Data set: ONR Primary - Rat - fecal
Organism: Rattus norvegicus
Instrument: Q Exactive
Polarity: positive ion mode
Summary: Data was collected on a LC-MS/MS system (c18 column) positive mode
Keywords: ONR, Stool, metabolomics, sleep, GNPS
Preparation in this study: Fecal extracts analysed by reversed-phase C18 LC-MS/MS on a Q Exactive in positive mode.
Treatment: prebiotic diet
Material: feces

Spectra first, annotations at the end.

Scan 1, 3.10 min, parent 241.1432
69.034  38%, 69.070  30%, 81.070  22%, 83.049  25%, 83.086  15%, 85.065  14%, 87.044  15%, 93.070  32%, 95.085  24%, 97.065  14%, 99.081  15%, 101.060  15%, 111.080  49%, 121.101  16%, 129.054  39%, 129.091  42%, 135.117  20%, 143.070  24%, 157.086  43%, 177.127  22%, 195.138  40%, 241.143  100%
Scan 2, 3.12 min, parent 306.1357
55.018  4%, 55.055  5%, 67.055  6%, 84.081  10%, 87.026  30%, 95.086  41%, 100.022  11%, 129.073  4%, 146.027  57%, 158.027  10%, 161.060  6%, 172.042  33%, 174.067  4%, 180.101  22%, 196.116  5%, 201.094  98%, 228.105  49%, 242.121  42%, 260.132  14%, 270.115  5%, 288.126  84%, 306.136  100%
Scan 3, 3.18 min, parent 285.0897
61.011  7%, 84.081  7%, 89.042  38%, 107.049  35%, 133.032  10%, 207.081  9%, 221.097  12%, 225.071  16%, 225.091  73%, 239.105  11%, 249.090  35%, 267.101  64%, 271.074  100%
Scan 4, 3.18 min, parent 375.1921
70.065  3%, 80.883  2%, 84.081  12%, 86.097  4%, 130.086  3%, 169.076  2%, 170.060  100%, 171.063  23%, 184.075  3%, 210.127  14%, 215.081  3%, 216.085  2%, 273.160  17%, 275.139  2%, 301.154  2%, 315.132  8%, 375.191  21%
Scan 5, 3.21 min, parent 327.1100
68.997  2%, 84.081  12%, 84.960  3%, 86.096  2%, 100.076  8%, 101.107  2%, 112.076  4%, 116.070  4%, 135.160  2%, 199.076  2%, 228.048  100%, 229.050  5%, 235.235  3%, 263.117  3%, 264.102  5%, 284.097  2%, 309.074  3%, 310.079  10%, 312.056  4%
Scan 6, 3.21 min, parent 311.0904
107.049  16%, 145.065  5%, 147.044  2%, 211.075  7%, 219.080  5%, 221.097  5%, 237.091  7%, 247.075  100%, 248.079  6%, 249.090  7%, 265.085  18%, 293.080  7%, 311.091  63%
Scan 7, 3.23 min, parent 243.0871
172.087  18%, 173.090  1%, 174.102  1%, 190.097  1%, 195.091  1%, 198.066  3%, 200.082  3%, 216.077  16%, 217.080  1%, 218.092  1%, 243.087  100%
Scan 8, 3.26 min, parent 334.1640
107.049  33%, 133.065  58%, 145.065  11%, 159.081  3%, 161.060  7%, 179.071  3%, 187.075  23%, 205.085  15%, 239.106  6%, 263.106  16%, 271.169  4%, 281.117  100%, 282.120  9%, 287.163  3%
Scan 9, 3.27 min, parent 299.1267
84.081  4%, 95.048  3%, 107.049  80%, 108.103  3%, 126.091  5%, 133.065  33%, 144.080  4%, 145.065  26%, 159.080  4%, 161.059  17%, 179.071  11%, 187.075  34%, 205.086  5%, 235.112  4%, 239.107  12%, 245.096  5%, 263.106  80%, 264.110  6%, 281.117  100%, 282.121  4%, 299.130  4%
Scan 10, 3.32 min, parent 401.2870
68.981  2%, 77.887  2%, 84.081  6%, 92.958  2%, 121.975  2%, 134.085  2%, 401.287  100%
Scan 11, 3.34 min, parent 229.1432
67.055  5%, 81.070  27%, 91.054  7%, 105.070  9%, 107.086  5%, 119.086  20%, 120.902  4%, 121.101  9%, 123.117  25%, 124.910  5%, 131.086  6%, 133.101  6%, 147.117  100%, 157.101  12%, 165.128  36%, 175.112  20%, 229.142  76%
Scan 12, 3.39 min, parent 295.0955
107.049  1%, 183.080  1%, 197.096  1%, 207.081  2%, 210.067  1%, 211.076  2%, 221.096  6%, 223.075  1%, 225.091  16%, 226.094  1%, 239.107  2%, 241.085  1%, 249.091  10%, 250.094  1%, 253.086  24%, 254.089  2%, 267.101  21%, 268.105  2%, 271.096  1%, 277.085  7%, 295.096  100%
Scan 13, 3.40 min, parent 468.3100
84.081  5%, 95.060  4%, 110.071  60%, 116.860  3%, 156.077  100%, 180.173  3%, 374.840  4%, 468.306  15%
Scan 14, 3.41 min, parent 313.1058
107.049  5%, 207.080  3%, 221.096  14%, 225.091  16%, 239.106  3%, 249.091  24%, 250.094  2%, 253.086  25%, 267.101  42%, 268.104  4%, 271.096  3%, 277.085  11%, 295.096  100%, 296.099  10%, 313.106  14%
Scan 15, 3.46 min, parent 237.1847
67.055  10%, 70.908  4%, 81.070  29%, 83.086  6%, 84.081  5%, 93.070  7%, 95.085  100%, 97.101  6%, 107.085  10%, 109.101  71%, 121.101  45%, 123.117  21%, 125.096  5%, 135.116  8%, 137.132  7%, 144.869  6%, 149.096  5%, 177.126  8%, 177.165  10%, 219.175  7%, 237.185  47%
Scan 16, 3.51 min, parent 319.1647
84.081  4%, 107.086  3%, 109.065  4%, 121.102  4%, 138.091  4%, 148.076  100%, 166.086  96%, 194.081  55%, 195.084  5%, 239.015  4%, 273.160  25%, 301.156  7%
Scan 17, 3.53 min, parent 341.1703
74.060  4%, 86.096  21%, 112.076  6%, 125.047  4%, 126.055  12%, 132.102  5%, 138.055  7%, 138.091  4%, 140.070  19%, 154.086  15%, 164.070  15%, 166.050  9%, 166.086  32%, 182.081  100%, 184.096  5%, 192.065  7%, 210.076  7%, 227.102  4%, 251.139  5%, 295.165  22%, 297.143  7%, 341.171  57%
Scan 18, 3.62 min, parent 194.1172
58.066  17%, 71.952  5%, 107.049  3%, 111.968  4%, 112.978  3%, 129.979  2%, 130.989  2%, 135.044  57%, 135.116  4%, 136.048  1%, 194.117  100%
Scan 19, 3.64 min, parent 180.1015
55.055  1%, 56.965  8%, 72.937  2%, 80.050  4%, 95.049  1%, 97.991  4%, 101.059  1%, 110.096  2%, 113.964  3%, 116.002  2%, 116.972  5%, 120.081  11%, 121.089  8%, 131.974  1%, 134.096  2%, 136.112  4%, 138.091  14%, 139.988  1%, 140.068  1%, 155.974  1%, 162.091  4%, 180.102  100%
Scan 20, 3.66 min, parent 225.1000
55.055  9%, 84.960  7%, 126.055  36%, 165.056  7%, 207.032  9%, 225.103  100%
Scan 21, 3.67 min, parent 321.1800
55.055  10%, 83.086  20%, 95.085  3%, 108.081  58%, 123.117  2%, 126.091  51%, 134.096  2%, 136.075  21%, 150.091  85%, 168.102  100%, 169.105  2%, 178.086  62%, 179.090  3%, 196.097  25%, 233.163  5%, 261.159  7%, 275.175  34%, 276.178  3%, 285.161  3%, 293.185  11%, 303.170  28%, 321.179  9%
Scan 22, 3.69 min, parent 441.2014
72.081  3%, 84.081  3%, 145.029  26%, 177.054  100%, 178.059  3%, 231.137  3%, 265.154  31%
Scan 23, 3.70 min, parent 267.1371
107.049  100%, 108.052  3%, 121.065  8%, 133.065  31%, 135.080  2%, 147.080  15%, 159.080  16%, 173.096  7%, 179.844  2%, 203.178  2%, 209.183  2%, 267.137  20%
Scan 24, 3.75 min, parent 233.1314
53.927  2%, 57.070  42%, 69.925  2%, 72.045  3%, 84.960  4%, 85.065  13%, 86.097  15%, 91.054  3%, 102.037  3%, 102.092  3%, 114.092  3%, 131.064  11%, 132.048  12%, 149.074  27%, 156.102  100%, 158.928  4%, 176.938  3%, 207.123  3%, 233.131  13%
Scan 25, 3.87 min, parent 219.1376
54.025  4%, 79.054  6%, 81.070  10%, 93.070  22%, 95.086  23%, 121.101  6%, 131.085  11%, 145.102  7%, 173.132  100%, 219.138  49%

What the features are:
1 (241.1432): Likely formula C13H20O4 ([M+H]+, ion C13H21O4+).
2 (306.1357): Assigned ions: 288.126 C13H22NO4S+, 201.094 C10H17O2S+. Likely formula C13H23NO5S ([M+H]+, ion C13H24NO5S+). Likely class: Carboxylic acids and derivatives.
3 (285.0897): Unknown.
4 (375.1921): Unknown.
5 (327.1100): Not annotated.
6 (311.0904): Assigned ions: 265.085 C17H13O3+, 249.090 C17H13O2+, 247.075 C17H11O2+, 107.049 C7H7O+. Likely formula C18H14O5 ([M+H]+, ion C18H15O5+).
7 (243.0871): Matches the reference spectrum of lumichrome. Formula C12H10N4O2, ion [M+H]+, structure c1(O)nc(O)nc2nc3cc(C)c(C)cc3nc12.
8 (334.1640): Likely formula C18H20O5 ([M+NH4]+, ion C18H24NO5+).
9 (299.1267): Putatively Enterolactone (C18H18O4, [M+H]+): O=C1OCC(Cc2cccc(O)c2)C1Cc1cccc(O)c1
10 (401.2870): Unknown.
11 (229.1432): [M+H]+ of C12H20O4. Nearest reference: FA 12:2;O2; the fit is partial.
12 (295.0955): Fragment formulas: 267.101 C17H15O3+, 253.086 C16H13O3+. The ion is C18H15O4+.
13 (468.3100): No confident match or formula.
14 (313.1058): Likely formula C18H16O5 ([M+H]+, ion C18H17O5+).
15 (237.1847): Fragment formulas: 121.101 C9H13+, 109.101 C8H13+, 95.085 C7H11+. The ion is C15H25O2+.
16 (319.1647): Likely formula C17H22N2O4 ([M+H]+, ion C17H23N2O4+).
17 (341.1703): Fragment formulas: 295.165 C15H23N2O4+, 182.081 C9H12NO3+, 166.086 C9H12NO2+, 164.070 C9H10NO2+, 140.070 C7H10NO2+, 86.096 C5H12N+. The ion is C16H25N2O6+.
18 (194.1172): The ion is C11H16NO2+. May be an in-source fragment.
19 (180.1015): The ion is C10H14NO2+.
20 (225.1000): No annotation.
21 (321.1800): Fragment formulas: 275.175 C16H23N2O2+, 178.086 C10H12NO2+, 168.102 C9H14NO2+, 150.091 C9H12NO+, 126.091 C7H12NO+, 108.081 C7H10N+. Likely formula C17H24N2O4 ([M+H]+, ion C17H25N2O4+).
22 (441.2014): Best structure, with high confidence: Diferuloyl putrescine, COc1cc(C=CC(=O)NCCCCNC(=O)C=Cc2ccc(O)c(OC)c2)ccc1O (C24H28N2O6, [M+H]+).
Structure candidates for C24H28N2O6 [M+H]+, most likely first: Diferuloyl putrescine, COc1cc(C=CC(=O)NCCCCNC(=O)C=Cc2ccc(O)c(OC)c2)ccc1O: 0.95; something else: 0.05
23 (267.1371): Peaks explained: 173.096 C12H13O+, 159.080 C11H11O+, 147.080 C10H11O+, 133.065 C9H9O+, 121.065 C8H9O+, 107.049 C7H7O+. The ion is C18H19O2+.
24 (233.1314): Likely formula C10H20N2O2S ([M+H]+, ion C10H21N2O2S+).
Structure candidates for C10H20N2O2S [M+H]+, most likely first: CCC(C)C(=O)NCCC(=O)NCCS (in silico): 0.15; something else: 0.85
25 (219.1376): Assigned ions: 173.132 C13H17+, 145.102 C11H13+, 131.085 C10H11+, 95.086 C7H11+, 93.070 C7H9+, 81.070 C6H9+. The ion is C14H19O2+.
